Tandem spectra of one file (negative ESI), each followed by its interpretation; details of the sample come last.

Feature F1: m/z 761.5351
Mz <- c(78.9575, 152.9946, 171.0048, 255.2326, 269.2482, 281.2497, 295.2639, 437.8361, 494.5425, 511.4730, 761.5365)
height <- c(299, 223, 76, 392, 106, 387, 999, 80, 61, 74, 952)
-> PG 16:0_19:1, C41H79O10P, [M-H]-; phosphatidylglycerol (or its isomer BMP) by its class-specific fragments. Retention 8.2 min. Collision energy 40.
Assigned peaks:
  255.2326 C16H31O2-
  269.2482 C17H33O2-
  295.2639 C19H35O2-
  511.4730 C32H63O4-
  761.5365 C41H78O10P- precursor

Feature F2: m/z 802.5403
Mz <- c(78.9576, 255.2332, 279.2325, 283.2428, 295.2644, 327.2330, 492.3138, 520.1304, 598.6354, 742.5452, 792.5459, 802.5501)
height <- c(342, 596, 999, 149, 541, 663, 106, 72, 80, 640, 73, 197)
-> Ion formula probably C46H77NO8P-. Retention 8.1 min. Collision energy 40.
Assigned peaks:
  255.2332 C16H31O2-
  279.2325 C18H31O2-
  283.2428 C21H31-
  295.2644 C19H35O2-
  327.2330 C22H31O2-

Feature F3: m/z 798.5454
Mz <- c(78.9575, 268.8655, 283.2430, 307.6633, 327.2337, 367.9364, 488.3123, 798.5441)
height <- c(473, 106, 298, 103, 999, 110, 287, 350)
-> Likely formula C47H78NO7P ([M-H]-, ion C47H77NO7P-). (p = 0.99). Retention 8.4 min. Collision energy 40.
Assigned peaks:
  283.2430 C21H31-
  327.2337 C22H31O2-
  798.5441 C47H77NO7P- precursor

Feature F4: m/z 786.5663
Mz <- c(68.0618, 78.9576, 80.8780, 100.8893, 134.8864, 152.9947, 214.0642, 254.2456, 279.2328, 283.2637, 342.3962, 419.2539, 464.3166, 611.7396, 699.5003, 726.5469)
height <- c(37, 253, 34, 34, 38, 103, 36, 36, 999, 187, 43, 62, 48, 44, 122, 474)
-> Lipid PC O-34:3 (C42H80NO7P, [M+HCOO]-); chains and positions are not fixed. (p = 0.96). Retention 8.2 min. Collision energy 40.
Assigned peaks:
  279.2328 C18H31O2-
  283.2637 C18H35O2-
  699.5003 C42H70NO5P-•

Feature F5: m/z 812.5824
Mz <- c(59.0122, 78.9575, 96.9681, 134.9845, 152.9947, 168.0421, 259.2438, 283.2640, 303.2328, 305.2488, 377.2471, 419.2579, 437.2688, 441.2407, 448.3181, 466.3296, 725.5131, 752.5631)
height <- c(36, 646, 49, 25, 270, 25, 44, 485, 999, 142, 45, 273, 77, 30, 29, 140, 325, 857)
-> Likely formula C44H82NO7P ([M+HCOO]-, ion C45H83NO9P-). Class: Glycerophospholipids. (p = 0.95). Retention 8.2 min. Collision energy 40.
Assigned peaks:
  259.2438 C19H31-
  283.2640 C18H35O2-
  303.2328 C20H31O2-
  305.2488 C20H33O2-
  377.2471 C19H38O5P-
  419.2579 C28H35O3-
  437.2688 C28H37O4-
  466.3296 C23H49NO6P-
  725.5131 C41H74O8P- (C4H9NO lost)

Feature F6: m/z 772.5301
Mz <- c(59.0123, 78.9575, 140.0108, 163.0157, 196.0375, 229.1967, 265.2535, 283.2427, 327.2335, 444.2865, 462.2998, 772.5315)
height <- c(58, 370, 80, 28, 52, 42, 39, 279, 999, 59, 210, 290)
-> Composition C45H75NO7P-; not identified further. (p = 1.00). Retention 8.2 min. Collision energy 40.
Assigned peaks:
  140.0108 C2H7NO4P-
  196.0375 C5H11NO5P-
  229.1967 C17H25-
  283.2427 C21H31-
  327.2335 C22H31O2-
  772.5315 C45H75NO7P- precursor

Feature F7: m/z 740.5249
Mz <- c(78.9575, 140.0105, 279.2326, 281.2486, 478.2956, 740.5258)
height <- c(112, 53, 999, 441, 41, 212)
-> PE 18:1_18:2, C41H76NO8P, [M-H]-; phosphatidylethanolamine by its class-specific fragments. Retention 8.1 min. Collision energy 40.
Assigned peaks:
  279.2326 C18H31O2-
  281.2486 C18H33O2-
  740.5258 C41H75NO8P- precursor

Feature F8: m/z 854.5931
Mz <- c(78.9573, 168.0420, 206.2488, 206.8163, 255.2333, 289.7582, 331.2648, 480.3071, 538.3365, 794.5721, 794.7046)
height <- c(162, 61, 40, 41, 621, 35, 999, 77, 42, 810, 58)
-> phosphatidylcholine; PC 16:0_22:4; C46H84NO8P; [M+HCOO]-. Chain lengths come from the fragments; sn-positions and double-bond positions are open. Retention 8.6 min. Collision energy 40.
Assigned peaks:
  168.0420 C4H11NO4P-
  255.2333 C16H31O2-
  331.2648 C22H35O2-
  794.5721 C45H81NO8P- (C2H4O2 lost)

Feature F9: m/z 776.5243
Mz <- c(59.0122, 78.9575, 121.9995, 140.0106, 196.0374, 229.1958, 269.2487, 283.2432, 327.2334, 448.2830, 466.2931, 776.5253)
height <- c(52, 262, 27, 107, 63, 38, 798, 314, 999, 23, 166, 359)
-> PE 17:0_22:6, C44H76NO8P, [M-H]-; phosphatidylethanolamine by its class-specific fragments. Retention 8.0 min. Collision energy 40.
Assigned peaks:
  140.0106 C6H4O4-•
  196.0374 C5H11NO5P-
  269.2487 C17H33O2-
  283.2432 C21H31-
  327.2334 C22H31O2-
  466.2931 C22H45NO7P-
  776.5253 C44H75NO8P- precursor

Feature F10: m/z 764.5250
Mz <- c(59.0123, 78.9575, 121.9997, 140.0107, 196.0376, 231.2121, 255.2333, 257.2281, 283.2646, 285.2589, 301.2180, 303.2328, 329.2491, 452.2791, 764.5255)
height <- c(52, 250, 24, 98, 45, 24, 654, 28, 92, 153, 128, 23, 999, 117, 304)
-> phosphatidylethanolamine; PE 16:0_22:5; C43H76NO8P; [M-H]-. Retention 8.4 min. Collision energy 40.
Assigned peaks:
  196.0376 C5H11NO5P-
  255.2333 C16H31O2-
  283.2646 C18H35O2-
  285.2589 C21H33-
  301.2180 C20H29O2-
  329.2491 C22H33O2-
  452.2791 C21H43NO7P-
  764.5255 C43H75NO8P- precursor

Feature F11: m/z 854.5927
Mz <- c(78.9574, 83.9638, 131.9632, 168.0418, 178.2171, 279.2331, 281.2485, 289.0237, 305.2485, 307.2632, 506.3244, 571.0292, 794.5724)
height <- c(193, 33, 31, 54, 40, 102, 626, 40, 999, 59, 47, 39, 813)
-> Lipid: PC 18:1_20:3 (C46H84NO8P, [M+HCOO]-). Retention 8.1 min. Collision energy 40.
Assigned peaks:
  279.2331 C18H31O2-
  281.2485 C18H33O2-
  305.2485 C20H33O2-
  307.2632 C20H35O2-
  506.3244 C25H49NO7P-

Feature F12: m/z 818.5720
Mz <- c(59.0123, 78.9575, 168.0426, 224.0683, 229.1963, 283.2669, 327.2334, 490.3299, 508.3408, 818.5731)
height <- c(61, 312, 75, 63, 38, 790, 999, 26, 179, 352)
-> Likely formula C47H82NO8P ([M-H]-, ion C47H81NO8P-). Class: Glycerophospholipids. (p = 0.99). Retention 8.6 min. Collision energy 40.
Chance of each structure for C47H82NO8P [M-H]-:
  CCC=CCC=CCC=CCC=CCC=CCC=CCCC(=O)OC(COC(=O)CCCCCCCCCCCCCCCCC)COP(=O)(O)OCCN(C)C, p=0.30
  CCC=CCC=CCC=CCC=CCC=CCC=CCCC(=O)OCC(COP(=O)(O)OCCN(C)C)OC(=O)CCCCCCCCCCCCCCCCC, p=0.18
  something else, p=0.52
Assigned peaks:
  168.0426 C4H11NO4P-
  224.0683 C7H15NO5P-
  327.2334 C22H31O2-
  508.3408 C25H51NO7P-
  818.5731 C47H81NO8P- precursor

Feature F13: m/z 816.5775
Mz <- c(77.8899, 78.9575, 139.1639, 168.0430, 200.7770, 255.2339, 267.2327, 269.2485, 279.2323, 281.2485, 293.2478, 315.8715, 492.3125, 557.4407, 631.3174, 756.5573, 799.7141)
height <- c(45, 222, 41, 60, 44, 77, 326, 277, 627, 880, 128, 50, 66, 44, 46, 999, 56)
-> [M+HCOO]- of PC 35:2, C43H82NO8P (rule-based lipid annotation). Retention 8.3 min. Collision energy 40.
Assigned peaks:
  168.0430 C4H11NO4P-
  267.2327 C17H31O2-
  269.2485 C17H33O2-
  279.2323 C18H31O2-
  281.2485 C18H33O2-
  293.2478 C19H33O2-
  557.4407 C32H61O7-

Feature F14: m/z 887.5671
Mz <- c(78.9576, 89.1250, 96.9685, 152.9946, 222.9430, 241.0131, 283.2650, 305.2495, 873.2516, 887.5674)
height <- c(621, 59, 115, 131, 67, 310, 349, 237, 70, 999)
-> PI 18:0_20:3, C47H85O13P, [M-H]-; phosphatidylinositol by its class-specific fragments. Retention 8.4 min. Collision energy 40.
Assigned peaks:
  283.2650 C18H35O2-
  887.5674 C47H84O13P- precursor

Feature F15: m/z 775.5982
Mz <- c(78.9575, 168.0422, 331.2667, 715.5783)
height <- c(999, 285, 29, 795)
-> Lipid: SM 36:1;O2 (C41H83N2O6P, [M+HCOO]-). Retention 8.7 min. Collision energy 40.
Assigned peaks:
  168.0422 C4H11NO4P-

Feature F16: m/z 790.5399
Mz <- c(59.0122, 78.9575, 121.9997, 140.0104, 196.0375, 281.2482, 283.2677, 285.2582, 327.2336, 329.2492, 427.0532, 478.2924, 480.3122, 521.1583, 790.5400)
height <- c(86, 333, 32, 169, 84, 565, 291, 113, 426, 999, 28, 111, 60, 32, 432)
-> PE 18:1_22:5, C45H78NO8P, [M-H]-; phosphatidylethanolamine by its class-specific fragments. Retention 8.8 min. Collision energy 40.
Assigned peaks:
  140.0104 C6H4O4-•
  196.0375 C5H11NO5P-
  281.2482 C18H33O2-
  285.2582 C21H33-
  327.2336 C22H31O2-
  329.2492 C22H33O2-
  478.2924 C23H45NO7P-
  480.3122 C30H42NO4-
  790.5400 C45H77NO8P- precursor

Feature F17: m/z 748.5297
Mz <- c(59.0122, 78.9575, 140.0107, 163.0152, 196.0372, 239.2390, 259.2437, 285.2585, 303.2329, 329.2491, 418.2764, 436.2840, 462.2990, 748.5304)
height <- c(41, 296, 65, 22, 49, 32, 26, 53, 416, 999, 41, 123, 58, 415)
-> Likely formula C43H76NO7P ([M-H]-, ion C43H75NO7P-). Class: Glycerophospholipids. (p = 1.00). Retention 8.7 min. Collision energy 40.
Assigned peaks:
  196.0372 C5H11NO5P-
  285.2585 C21H33-
  303.2329 C20H31O2-
  329.2491 C22H33O2-
  436.2840 C21H43NO6P-
  462.2990 C23H45NO6P-
  748.5304 C43H75NO7P- precursor

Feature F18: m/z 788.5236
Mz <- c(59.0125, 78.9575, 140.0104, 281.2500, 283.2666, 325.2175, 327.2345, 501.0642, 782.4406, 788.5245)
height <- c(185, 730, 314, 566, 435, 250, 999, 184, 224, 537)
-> Head-group and chain ions give phosphatidylethanolamine: PE 18:1_22:6, C45H76NO8P, [M-H]-. Retention 7.9 min. Collision energy 40.
Assigned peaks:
  325.2175 C22H29O2-
  788.5245 C45H75NO8P- precursor

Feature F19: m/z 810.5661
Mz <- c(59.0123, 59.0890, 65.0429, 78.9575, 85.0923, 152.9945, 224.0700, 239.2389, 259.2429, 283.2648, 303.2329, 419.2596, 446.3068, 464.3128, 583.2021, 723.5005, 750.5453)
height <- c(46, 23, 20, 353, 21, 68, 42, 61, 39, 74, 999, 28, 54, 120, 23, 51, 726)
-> Likely formula C44H80NO7P ([M+HCOO]-, ion C45H81NO9P-). (p = 0.98). Retention 7.9 min. Collision energy 40.
Assigned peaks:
  224.0700 C7H15NO5P-
  283.2648 C18H35O2-
  303.2329 C20H31O2-
  464.3128 C27H44O6-•
  750.5453 C43H77NO7P- (C2H4O2 lost)

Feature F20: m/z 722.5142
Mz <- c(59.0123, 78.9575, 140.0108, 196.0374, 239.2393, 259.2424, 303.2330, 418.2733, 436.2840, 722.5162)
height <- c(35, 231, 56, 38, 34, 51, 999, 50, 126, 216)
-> Likely formula C41H74NO7P ([M-H]-, ion C41H73NO7P-). (p = 1.00). Retention 8.6 min. Collision energy 40.
Assigned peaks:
  140.0108 C2H7NO4P-
  259.2424 C19H31-
  303.2330 C20H31O2-
  418.2733 C21H41NO5P-
  436.2840 C21H43NO6P-
  722.5162 C41H73NO7P- precursor

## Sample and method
Species: Mus musculus
MS platform: Thermo Q Exactive Plus Orbitrap
Preparation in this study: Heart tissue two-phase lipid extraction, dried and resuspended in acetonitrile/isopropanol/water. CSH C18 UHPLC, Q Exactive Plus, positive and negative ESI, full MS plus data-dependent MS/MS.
Method: negative ion mode, reversed phase C18
Material: heart
Genotype: Fgf21 floxed control (wild type)
Treatment: transverse aortic constriction
Time: 3 days post-surgery
Title: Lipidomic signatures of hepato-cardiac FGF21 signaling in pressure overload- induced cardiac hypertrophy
